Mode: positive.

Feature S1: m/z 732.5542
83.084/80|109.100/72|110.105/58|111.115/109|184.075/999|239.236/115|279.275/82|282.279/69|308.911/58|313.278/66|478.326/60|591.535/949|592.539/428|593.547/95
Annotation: The ion is C40H79NO8P+. Estimated probability 0.99. RT = 9.8 min.
Fragment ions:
109.100 C8H13+
184.075 C12H10NO+
239.236 C16H31O+
282.279 C18H36NO+
478.326 C24H49NO6P+
591.535 C38H71O4+

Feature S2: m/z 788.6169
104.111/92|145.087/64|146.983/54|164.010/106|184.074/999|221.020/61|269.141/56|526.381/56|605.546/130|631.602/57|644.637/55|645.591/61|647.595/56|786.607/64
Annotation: The ion is C44H87NO8P+. Estimated probability 0.96. RT = 7.6 min.
Fragment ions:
145.087 C7H13O3+
164.010 C4H7NO4P+
221.020 C7H10O6P+
631.602 C42H79O3+
644.637 C43H82NO2+
645.591 C39H82O4P+
647.595 C42H79O4+

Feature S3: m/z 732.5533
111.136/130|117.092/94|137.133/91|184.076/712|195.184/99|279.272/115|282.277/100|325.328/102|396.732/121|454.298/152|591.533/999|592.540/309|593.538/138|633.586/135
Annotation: The ion is C40H79NO8P+. Estimated probability 0.99. RT = 10.3 min.
Fragment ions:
117.092 C6H13O2+
137.133 C10H17+
184.076 C12H10NO+
282.277 C18H36NO+
591.533 C38H71O4+
592.540 C34H75NO4P+

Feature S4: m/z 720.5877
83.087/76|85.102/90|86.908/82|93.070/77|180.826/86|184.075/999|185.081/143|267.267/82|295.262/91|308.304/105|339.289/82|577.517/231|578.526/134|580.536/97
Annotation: [M+H]+ of PC O-32:0, C40H82NO7P (rule-based lipid annotation). RT = 8.9 min.
Fragment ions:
85.102 C6H13+
93.070 C7H9+
184.075 C12H10NO+
267.267 C18H35O+
295.262 C19H35O2+
339.289 C21H39O3+
577.517 C37H69O4+
578.526 C33H73NO4P+

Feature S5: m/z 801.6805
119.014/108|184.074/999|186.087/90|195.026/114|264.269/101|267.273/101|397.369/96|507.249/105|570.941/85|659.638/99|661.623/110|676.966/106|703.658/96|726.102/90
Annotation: [M+H]+ of SM 41:1;O2, C46H93N2O6P (rule-based lipid annotation). RT = 7.7 min.
Fragment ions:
184.074 C5H15NO4P+
264.269 C18H34N+

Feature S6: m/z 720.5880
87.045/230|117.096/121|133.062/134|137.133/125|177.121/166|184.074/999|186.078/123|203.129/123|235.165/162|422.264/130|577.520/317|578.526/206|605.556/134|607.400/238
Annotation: Lipid: PC O-32:0 (C40H82NO7P, [M+H]+). RT = 10.3 min.
Fragment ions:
87.045 C4H7O2+
137.133 C10H17+
184.074 C5H15NO4P+
203.129 C10H19O4+
422.264 C20H41NO6P+
577.520 C37H69O4+
578.526 C33H73NO4P+
605.556 C39H73O4+

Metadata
Mass spectrometer: maXis
Run type: blank
Project: CF Strains ASM Media
